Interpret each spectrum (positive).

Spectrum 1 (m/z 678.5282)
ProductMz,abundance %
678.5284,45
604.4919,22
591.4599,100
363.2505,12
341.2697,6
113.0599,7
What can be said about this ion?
Tentative composition C38H73NNaO7+. tR 11.4 min.
Peaks:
678.5284 = C38H73NNaO7+ precursor
363.2505 = C20H36NaO4+
341.2697 = C20H37O4+
113.0599 = C6H9O2+

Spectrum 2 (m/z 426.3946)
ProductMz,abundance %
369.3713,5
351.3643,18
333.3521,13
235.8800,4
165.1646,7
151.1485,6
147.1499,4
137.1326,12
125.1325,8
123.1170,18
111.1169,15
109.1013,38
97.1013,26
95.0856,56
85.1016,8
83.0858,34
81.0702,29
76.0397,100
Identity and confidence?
Likely formula C26H51NO3 ([M+H]+, ion C26H52NO3+). (p = 0.98). tR 9.7 min.
Peaks:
369.3713 = C24H49O2+ (loss of C2H3NO)
351.3643 = C24H47O+ (loss of C2H5NO2)
333.3521 = C24H45+ (loss of C2H7NO3)
165.1646 = C12H21+
151.1485 = C11H19+
137.1326 = C10H17+
125.1325 = C9H17+
123.1170 = C9H15+
111.1169 = C8H15+
109.1013 = C8H13+
97.1013 = C7H13+
95.0856 = C7H11+
85.1016 = C6H13+
83.0858 = C6H11+
81.0702 = C6H9+
76.0397 = C2H6NO2+

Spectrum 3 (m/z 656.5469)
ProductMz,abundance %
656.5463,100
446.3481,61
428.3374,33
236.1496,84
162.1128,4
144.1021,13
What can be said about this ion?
[M+H]+ of DGTS 28:0, C38H73NO7 (rule-based lipid annotation). tR 11.3 min.
Peaks:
656.5463 = C38H74NO7+ precursor
446.3481 = C24H48NO6+
428.3374 = C24H46NO5+
236.1496 = C10H22NO5+
162.1128 = C7H16NO3+
144.1021 = C7H14NO2+

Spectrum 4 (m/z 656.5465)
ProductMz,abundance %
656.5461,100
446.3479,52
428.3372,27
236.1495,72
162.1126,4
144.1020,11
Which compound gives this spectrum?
[M+H]+ of DGTS 28:0, C38H73NO7 (rule-based lipid annotation). tR 11.6 min.
Peaks:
656.5461 = C38H74NO7+ precursor
446.3479 = C24H48NO6+
428.3372 = C24H46NO5+
236.1495 = C10H22NO5+
162.1126 = C7H16NO3+
144.1020 = C7H14NO2+

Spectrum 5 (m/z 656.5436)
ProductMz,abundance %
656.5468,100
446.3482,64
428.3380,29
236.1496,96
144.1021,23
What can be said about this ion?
[M+H]+ of DGTS 28:0, C38H73NO7 (rule-based lipid annotation). tR 11.1 min.
Peaks:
656.5468 = C38H74NO7+ precursor
446.3482 = C24H48NO6+
428.3380 = C24H46NO5+
236.1496 = C10H22NO5+
144.1021 = C7H14NO2+

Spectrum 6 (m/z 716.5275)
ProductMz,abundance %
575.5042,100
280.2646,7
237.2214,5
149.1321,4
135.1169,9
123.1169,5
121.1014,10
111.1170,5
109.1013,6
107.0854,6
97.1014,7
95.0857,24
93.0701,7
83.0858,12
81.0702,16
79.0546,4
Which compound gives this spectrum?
Composition C39H75NO8P+; not identified further. Likely class: Glycerophospholipids. (p = 1.00). tR 9.2 min.
Peaks:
575.5042 = C37H67O4+ (loss of C2H8NO4P)
280.2646 = C18H34NO+
237.2214 = C16H29O+
149.1321 = C11H17+
135.1169 = C10H15+
123.1169 = C9H15+
121.1014 = C9H13+
111.1170 = C8H15+
109.1013 = C8H13+
107.0854 = C8H11+
97.1014 = C7H13+
95.0857 = C7H11+
93.0701 = C7H9+
83.0858 = C6H11+
81.0702 = C6H9+
79.0546 = C6H7+

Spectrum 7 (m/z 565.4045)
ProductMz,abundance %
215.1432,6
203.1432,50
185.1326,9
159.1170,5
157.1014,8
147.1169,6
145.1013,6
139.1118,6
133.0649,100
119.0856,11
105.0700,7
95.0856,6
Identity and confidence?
Neutral formula C40H52O2 ([M+H]+); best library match Canthaxanthin (Euglenanone), SMILES CC(C=CC=C(C)C=CC1=C(C)C(=O)CCC1(C)C)=CC=CC=C(C)C=CC=C(C)C=CC1=C(C)C(=O)CCC1(C)C. Compound class: Lipids and lipid-like molecules / Prenol lipids. tR 9.9 min.
Peaks:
215.1432 = C15H19O+
203.1432 = C14H19O+ (*C=C(C)C=CC1=C(C)C(=O)CCC1(C)C)
185.1326 = C14H17+
159.1170 = C12H15+
157.1014 = C12H13+
147.1169 = C11H15+
145.1013 = C11H13+
139.1118 = C9H15O+ (*C1=C(C)C(=O)CCC1(C)C)
133.0649 = C9H9O+
119.0856 = C9H11+
105.0700 = C8H9+
95.0856 = C7H11+

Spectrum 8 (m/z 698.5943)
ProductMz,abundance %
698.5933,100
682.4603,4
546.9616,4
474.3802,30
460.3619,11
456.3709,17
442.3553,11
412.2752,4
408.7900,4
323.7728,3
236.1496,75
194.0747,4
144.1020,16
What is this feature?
Level 3: DGTS 31:0 | C41H79NO7 | [M+H]+. tR 9.9 min.
Peaks:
698.5933 = C41H80NO7+ precursor
474.3802 = C26H52NO6+
460.3619 = C25H50NO6+
456.3709 = C26H50NO5+
442.3553 = C25H48NO5+
236.1496 = C10H22NO5+
144.1020 = C7H14NO2+

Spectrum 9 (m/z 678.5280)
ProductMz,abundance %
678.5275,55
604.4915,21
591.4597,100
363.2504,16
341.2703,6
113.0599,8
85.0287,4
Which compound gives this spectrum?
Tentative composition C38H73NNaO7+. tR 11.2 min.
Peaks:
678.5275 = C38H73NNaO7+ precursor
363.2504 = C20H36NaO4+
341.2703 = C20H37O4+
113.0599 = C6H9O2+
85.0287 = C4H5O2+

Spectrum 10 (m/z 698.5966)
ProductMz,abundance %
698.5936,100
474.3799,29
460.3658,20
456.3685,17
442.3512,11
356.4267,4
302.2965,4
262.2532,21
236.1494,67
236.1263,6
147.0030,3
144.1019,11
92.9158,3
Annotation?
DGTS 31:0, C41H79NO7, [M+H]+; DGTS or DGTA betaine lipid by its class-specific fragments. Only the total of carbons and double bonds is known. tR 9.7 min.
Peaks:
698.5936 = C41H80NO7+ precursor
474.3799 = C26H52NO6+
460.3658 = C25H50NO6+
456.3685 = C26H50NO5+
442.3512 = C25H48NO5+
262.2532 = C18H32N+
236.1494 = C10H22NO5+
144.1019 = C7H14NO2+

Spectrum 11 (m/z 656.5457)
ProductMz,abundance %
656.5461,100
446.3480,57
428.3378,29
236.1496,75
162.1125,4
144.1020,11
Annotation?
DGTS or DGTA betaine lipid; DGTS 28:0; C38H73NO7; [M+H]+. tR 11.2 min.
Peaks:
656.5461 = C38H74NO7+ precursor
446.3480 = C24H48NO6+
428.3378 = C24H46NO5+
236.1496 = C10H22NO5+
162.1125 = C7H16NO3+
144.1020 = C7H14NO2+

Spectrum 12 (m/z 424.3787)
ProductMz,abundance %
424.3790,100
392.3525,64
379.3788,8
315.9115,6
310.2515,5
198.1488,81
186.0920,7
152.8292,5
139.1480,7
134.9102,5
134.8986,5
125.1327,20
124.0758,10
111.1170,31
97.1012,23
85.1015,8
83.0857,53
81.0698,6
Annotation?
Composition C26H50NO3+; not identified further. (p = 0.96). tR 9.4 min.
Peaks:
424.3790 = C26H50NO3+ precursor
392.3525 = C25H46NO2+ (loss of CH4O)
198.1488 = C11H20NO2+
139.1480 = C10H19+
125.1327 = C9H17+
124.0758 = C7H10NO+
111.1170 = C8H15+
97.1012 = C7H13+
85.1015 = C6H13+
83.0857 = C6H11+
81.0698 = C6H9+

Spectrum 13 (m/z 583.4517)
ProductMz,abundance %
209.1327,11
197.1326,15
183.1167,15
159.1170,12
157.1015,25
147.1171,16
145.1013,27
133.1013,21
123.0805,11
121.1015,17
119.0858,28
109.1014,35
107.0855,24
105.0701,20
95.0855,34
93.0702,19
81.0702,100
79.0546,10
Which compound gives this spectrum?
Ion C41H59O2+; neutral C41H58O2, RDBE 13; structure open. tR 11.2 min.
Peaks:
209.1327 = C16H17+
197.1326 = C15H17+
183.1167 = C14H15+
159.1170 = C12H15+
157.1015 = C12H13+
147.1171 = C11H15+
145.1013 = C11H13+
133.1013 = C10H13+
123.0805 = C8H11O+
121.1015 = C9H13+
119.0858 = C9H11+
109.1014 = C8H13+
107.0855 = C8H11+
105.0701 = C8H9+
95.0855 = C7H11+
93.0702 = C7H9+
81.0702 = C6H9+
79.0546 = C6H7+

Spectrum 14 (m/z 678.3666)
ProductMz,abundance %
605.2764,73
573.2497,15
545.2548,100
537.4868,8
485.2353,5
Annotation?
No confident match or formula. tR 10.0 min.

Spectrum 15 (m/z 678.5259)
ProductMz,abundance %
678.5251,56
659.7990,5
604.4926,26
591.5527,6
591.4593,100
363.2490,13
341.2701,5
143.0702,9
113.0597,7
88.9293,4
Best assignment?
Tentative composition C38H73NNaO7+. tR 11.1 min.
Peaks:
678.5251 = C38H73NNaO7+ precursor
591.4593 = C34H64NaO6+ (loss of C4H9NO)
341.2701 = C20H37O4+
143.0702 = C7H11O3+
113.0597 = C6H9O2+

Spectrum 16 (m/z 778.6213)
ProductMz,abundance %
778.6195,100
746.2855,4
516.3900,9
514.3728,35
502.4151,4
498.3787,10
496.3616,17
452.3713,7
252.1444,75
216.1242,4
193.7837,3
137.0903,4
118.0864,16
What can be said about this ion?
No confident match or formula. tR 10.1 min.

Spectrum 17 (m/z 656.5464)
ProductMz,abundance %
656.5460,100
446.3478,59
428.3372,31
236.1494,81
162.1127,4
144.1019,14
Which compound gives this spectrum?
[M+H]+ of DGTS 28:0, C38H73NO7 (rule-based lipid annotation). tR 11.4 min.
Peaks:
656.5460 = C38H74NO7+ precursor
446.3478 = C24H48NO6+
428.3372 = C24H46NO5+
236.1494 = C10H22NO5+
162.1127 = C7H16NO3+
144.1019 = C7H14NO2+

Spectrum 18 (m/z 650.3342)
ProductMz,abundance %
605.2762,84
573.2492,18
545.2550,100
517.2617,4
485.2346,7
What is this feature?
Likely formula C38H43N5O5 ([M+H]+, ion C38H44N5O5+). Likely class: Tetrapyrroles and derivatives. (p = 0.93). tR 9.4 min.
Peaks:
605.2762 = C36H37N4O5+ (loss of C2H7N)
573.2492 = C35H33N4O4+ (loss of C3H11NO)
545.2550 = C34H33N4O3+ (loss of C4H11NO2)
517.2617 = C33H33N4O2+ (loss of C5H11NO3)

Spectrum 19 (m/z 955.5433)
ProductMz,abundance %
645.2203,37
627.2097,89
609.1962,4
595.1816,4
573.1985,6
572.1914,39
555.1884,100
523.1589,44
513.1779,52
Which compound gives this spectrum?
Unknown. tR 9.3 min.

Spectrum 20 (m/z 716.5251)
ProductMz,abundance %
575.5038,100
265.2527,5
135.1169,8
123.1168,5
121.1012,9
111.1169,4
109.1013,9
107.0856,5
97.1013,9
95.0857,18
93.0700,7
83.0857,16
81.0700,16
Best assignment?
Lipid: PE 34:2 (C39H74NO8P, [M+H]+). tR 9.2 min.
Peaks:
575.5038 = C37H67O4+ (loss of C2H8NO4P)
265.2527 = C18H33O+
135.1169 = C10H15+
123.1168 = C9H15+
121.1012 = C9H13+
111.1169 = C8H15+
109.1013 = C8H13+
107.0856 = C8H11+
97.1013 = C7H13+
95.0857 = C7H11+
93.0700 = C7H9+
83.0857 = C6H11+
81.0700 = C6H9+

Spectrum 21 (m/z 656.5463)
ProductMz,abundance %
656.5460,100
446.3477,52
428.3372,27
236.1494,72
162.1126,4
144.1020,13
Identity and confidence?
Level 3: DGTS 28:0 | C38H73NO7 | [M+H]+. tR 11.5 min.
Peaks:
656.5460 = C38H74NO7+ precursor
446.3477 = C24H48NO6+
428.3372 = C24H46NO5+
236.1494 = C10H22NO5+
162.1126 = C7H16NO3+
144.1020 = C7H14NO2+

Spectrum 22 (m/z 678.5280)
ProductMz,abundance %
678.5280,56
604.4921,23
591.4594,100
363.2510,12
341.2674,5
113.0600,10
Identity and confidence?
Tentative composition C38H73NNaO7+. tR 11.4 min.
Peaks:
678.5280 = C38H73NNaO7+ precursor
591.4594 = C34H64NaO6+ (loss of C4H9NO)
363.2510 = C20H36NaO4+
113.0600 = C6H9O2+

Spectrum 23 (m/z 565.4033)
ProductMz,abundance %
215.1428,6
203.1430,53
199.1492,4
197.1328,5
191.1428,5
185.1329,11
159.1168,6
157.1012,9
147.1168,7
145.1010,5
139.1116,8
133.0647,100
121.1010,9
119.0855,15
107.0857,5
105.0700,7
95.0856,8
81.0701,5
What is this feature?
Putatively Canthaxanthin (Euglenanone) (C40H52O2, [M+H]+): CC(C=CC=C(C)C=CC1=C(C)C(=O)CCC1(C)C)=CC=CC=C(C)C=CC=C(C)C=CC1=C(C)C(=O)CCC1(C)C. Class: Lipids and lipid-like molecules / Prenol lipids. tR 10.1 min.
Peaks:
215.1428 = C15H19O+
203.1430 = C14H19O+ (*C=C(C)C=CC1=C(C)C(=O)CCC1(C)C)
199.1492 = C15H19+
197.1328 = C15H17+
191.1428 = C13H19O+
185.1329 = C14H17+
159.1168 = C12H15+
157.1012 = C12H13+
147.1168 = C11H15+
145.1010 = C11H13+
139.1116 = C9H15O+ (*C1=C(C)C(=O)CCC1(C)C)
133.0647 = C9H9O+
121.1010 = C9H13+
119.0855 = C9H11+
107.0857 = C8H11+
105.0700 = C8H9+
95.0856 = C7H11+
81.0701 = C6H9+

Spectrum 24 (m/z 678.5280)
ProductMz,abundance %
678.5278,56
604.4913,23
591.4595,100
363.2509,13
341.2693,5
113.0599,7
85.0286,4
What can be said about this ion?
Tentative composition C38H73NNaO7+. tR 11.5 min.
Peaks:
678.5278 = C38H73NNaO7+ precursor
363.2509 = C20H36NaO4+
341.2693 = C20H37O4+
113.0599 = C6H9O2+
85.0286 = C4H5O2+

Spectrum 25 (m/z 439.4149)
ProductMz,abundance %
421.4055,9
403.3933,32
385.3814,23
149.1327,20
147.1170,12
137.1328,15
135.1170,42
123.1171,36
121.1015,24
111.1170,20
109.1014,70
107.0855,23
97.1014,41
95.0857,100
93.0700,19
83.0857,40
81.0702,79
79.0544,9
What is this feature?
Composition C28H55O3+; not identified further. (p = 1.00). tR 9.3 min.
Peaks:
421.4055 = C28H53O2+ (loss of H2O)
403.3933 = C28H51O+ (loss of 2 H2O)
385.3814 = C28H49+ (loss of 3 H2O)
149.1327 = C11H17+
147.1170 = C11H15+
137.1328 = C10H17+
135.1170 = C10H15+
123.1171 = C9H15+
121.1015 = C9H13+
111.1170 = C8H15+
109.1014 = C8H13+
107.0855 = C8H11+
97.1014 = C7H13+
95.0857 = C7H11+
93.0700 = C7H9+
83.0857 = C6H11+
81.0702 = C6H9+
79.0544 = C6H7+

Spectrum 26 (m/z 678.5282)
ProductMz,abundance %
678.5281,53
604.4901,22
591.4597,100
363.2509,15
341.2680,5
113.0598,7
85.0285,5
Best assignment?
Tentative composition C38H73NNaO7+. tR 11.6 min.
Peaks:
678.5281 = C38H73NNaO7+ precursor
604.4901 = C35H67NNaO5+ (loss of C3H6O2)
363.2509 = C20H36NaO4+
113.0598 = C6H9O2+
85.0285 = C4H5O2+

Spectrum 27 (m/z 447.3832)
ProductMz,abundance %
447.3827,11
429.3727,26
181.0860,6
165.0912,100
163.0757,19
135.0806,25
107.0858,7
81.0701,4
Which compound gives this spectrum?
Composition C29H51O3+; not identified further. Likely class: Prenol lipids. (p = 1.00). tR 10.9 min.
Peaks:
447.3827 = C29H51O3+ precursor
429.3727 = C29H49O2+ (loss of H2O)
181.0860 = C10H13O3+
165.0912 = C10H13O2+
163.0757 = C10H11O2+
135.0806 = C9H11O+
107.0858 = C8H11+
81.0701 = C6H9+

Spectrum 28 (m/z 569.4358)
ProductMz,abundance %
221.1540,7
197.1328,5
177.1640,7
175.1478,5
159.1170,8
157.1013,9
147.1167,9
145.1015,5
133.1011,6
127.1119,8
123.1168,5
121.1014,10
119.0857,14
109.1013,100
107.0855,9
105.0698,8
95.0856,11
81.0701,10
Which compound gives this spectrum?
Likely formula C40H56O2 ([M+H]+, ion C40H57O2+). Likely class: Prenol lipids. (p = 0.93). tR 10.7 min.
Ranked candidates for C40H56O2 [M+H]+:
Zeaxanthin, CC(C=CC=C(C)C=CC1=C(C)CC(O)CC1(C)C)=CC=CC=C(C)C=CC=C(C)C=CC1=C(C)CC(O)CC1(C)C: 30%
CC(C=CC=C(C)C=CC1=C(C)CCCC1(C)C)=CC=CC=C(C)C=CC=C(C)C1=CC2C(C)(C)CC(O)CC2(C)O1: 5%
Cryptocapsin, CC(C=CC=C(C)C=CC(=O)C1(C)CC(O)CC1(C)C)=CC=CC=C(C)C=CC=C(C)C=CC1=C(C)CCCC1(C)C: 4%
none of these: 61%
Peaks:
221.1540 = C14H21O2+
197.1328 = C15H17+
177.1640 = C13H21+
175.1478 = C13H19+
159.1170 = C12H15+
157.1013 = C12H13+
147.1167 = C11H15+
145.1015 = C11H13+
133.1011 = C10H13+
127.1119 = C8H15O+
123.1168 = C9H15+
121.1014 = C9H13+
119.0857 = C9H11+
109.1013 = C8H13+
107.0855 = C8H11+
105.0698 = C8H9+
95.0856 = C7H11+
81.0701 = C6H9+

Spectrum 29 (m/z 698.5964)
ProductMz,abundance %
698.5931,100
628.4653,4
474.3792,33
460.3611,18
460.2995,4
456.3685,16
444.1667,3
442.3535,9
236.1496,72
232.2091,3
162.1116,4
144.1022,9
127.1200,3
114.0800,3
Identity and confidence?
DGTS or DGTA betaine lipid; DGTS 31:0; C41H79NO7; [M+H]+. Only the total of carbons and double bonds is known. tR 9.8 min.
Peaks:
698.5931 = C41H80NO7+ precursor
474.3792 = C26H52NO6+
456.3685 = C26H50NO5+
442.3535 = C25H48NO5+
236.1496 = C10H22NO5+
144.1022 = C7H14NO2+

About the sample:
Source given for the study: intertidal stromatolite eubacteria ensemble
MS platform: Q Exactive
Preparation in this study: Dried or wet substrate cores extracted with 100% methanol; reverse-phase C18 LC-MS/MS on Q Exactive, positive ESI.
Time: day 2
Method: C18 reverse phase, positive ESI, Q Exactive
Material: stromatolite substrate core
Extract: methanol (100%)
Setting: Middle of pool
Core depth: bottom
Project: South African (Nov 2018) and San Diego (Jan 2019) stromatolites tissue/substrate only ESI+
